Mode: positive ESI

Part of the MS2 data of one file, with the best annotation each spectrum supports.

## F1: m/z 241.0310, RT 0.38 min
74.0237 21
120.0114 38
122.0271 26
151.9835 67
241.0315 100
Fragment formulas: 151.9835 C3H6NO2S2+, 122.0271 C3H8NO2S+, 120.0114 C3H6NO2S+, 74.0237 C2H4NO2+. C6H12N2O4S2, seen as [M+H]+; assigned to Cystine, NC(CSSCC(N)C(=O)O)C(=O)O. Class: Carboxylic acids and derivatives.
Candidates for C6H12N2O4S2 [M+H]+, with the chance of each: Cystine, NC(CSSCC(N)C(=O)O)C(=O)O 91%; other 9%

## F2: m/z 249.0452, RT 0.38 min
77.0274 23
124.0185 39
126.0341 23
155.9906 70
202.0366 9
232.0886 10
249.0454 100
Not annotated.

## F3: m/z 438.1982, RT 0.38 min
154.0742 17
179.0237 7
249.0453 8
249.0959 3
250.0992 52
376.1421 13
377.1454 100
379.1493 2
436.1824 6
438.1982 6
Unknown.

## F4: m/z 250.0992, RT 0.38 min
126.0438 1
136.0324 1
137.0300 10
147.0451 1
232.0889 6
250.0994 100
No annotation.

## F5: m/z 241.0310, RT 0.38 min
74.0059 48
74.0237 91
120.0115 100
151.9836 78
Peaks explained: 151.9836 C3H6NO2S2+, 120.0115 C3H6NO2S+, 74.0237 C2H4NO2+. C6H12N2O4S2, seen as [M+H]+; assigned to Cystine, NC(CSSCC(N)C(=O)O)C(=O)O. Class: Carboxylic acids and derivatives.
Candidates for C6H12N2O4S2 [M+H]+, with the chance of each: Cystine, NC(CSSCC(N)C(=O)O)C(=O)O 92%; other 8%

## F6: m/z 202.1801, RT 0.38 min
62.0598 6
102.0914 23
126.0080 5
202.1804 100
C11H24NO2+; most likely C11H23NO2 as [M+H]+. No structure assigned.
Candidates for C11H23NO2 [M+H]+, with the chance of each: 4-Hydroxy-1-(2-hydroxyethyl)-2,2,6,6-tetramethylpiperidine, CC1(C)CC(O)CC(C)(C)N1CCO 35%; other 65%

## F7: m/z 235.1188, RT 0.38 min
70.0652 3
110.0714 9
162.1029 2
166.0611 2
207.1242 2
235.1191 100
Neutral losses: CO (carbon monoxide) to 207.1242. Marker ions: 110.0714 histidine immonium, 70.0652 pyrrolinium (proline/pyrrolidine immonium). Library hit: Cyclo(his-pro); C11H14N4O2; [M+H]+; O=C1NC(Cc2cnc[nH]2)C(=O)N2CCCC12.

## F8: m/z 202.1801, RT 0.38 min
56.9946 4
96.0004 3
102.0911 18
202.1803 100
C11H24NO2+; most likely C11H23NO2 as [M+H]+. No structure assigned.

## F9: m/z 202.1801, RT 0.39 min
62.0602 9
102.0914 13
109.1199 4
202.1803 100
Fragments: 102.0914 C5H12NO+, 62.0602 C2H8NO+. C11H24NO2+; most likely C11H23NO2 as [M+H]+. No structure assigned.
Candidates for C11H23NO2 [M+H]+, with the chance of each: 4-Hydroxy-1-(2-hydroxyethyl)-2,2,6,6-tetramethylpiperidine, CC1(C)CC(O)CC(C)(C)N1CCO 39%; other 61%

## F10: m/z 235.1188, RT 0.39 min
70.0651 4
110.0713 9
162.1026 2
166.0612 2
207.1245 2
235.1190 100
Losses: CO (carbon monoxide) to 207.1245. Marker ions: 110.0713 histidine immonium, 70.0651 pyrrolinium (proline/pyrrolidine immonium). [M+H]+ of Cyclo(his-pro) (C11H14N4O2); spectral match. O=C1NC(Cc2cnc[nH]2)C(=O)N2CCCC12

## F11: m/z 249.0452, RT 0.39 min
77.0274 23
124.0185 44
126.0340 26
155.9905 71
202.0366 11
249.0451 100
Unassigned.

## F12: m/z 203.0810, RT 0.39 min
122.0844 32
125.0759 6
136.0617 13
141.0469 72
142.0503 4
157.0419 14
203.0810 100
Unknown.

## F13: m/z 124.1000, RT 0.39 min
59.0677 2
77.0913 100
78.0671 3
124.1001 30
No confident match or formula.

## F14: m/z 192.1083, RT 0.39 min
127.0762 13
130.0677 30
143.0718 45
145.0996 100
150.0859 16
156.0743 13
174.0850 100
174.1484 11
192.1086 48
Unknown.

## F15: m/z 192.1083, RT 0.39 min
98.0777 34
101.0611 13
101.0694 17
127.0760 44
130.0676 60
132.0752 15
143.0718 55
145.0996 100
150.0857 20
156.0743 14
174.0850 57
Unknown.

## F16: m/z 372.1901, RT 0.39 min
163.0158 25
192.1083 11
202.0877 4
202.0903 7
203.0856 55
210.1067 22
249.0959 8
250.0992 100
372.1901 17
Unknown.

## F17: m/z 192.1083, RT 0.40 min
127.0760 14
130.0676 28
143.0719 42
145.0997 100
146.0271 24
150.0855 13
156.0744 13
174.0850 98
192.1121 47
Unassigned.

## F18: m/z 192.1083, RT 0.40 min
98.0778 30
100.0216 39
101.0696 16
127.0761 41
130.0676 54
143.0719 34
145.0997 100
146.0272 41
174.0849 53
Unknown.

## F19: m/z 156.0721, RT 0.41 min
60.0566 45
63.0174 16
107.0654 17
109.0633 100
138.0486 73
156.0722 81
No confident match or formula.

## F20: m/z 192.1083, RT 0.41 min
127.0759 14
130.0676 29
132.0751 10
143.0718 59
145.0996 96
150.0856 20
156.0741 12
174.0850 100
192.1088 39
No confident match or formula.

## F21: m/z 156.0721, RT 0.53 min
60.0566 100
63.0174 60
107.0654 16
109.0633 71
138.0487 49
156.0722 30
Not annotated.

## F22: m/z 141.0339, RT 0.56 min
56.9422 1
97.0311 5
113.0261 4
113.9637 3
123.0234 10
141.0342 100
No annotation.

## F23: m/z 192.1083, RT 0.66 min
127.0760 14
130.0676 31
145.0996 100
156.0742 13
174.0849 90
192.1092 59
No confident match or formula.

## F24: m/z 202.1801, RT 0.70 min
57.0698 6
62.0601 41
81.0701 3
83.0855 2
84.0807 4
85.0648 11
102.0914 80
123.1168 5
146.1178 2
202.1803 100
Assigned ions: 102.0914 C5H12NO+, 85.0648 C5H9O+, 62.0601 C2H8NO+. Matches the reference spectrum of 4-Hydroxy-1-(2-hydroxyethyl)-2,2,6,6-tetramethylpiperidine. Formula C11H23NO2, ion [M+H]+, structure C1(O)CC(C)(C)N(CCO)C(C)(C)C1.

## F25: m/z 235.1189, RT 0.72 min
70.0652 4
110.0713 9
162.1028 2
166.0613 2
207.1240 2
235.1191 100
Peaks explained: 162.1028 C9H12N3+, 110.0713 C5H8N3+, 70.0652 C4H8N+. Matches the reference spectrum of Cyclo(his-pro). Formula C11H14N4O2, ion [M+H]+, structure O=C1NC(Cc2cnc[nH]2)C(=O)N2CCCC12.

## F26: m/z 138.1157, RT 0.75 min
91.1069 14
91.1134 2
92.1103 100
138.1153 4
No annotation.

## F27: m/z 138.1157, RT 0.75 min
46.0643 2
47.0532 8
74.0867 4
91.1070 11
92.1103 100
Not annotated.

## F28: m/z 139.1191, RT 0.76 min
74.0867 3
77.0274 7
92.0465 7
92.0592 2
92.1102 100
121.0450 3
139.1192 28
Not annotated.

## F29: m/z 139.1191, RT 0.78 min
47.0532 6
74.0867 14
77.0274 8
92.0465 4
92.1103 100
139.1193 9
Unknown.

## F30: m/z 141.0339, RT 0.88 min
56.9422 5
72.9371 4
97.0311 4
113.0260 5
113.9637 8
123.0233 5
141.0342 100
No confident match or formula.
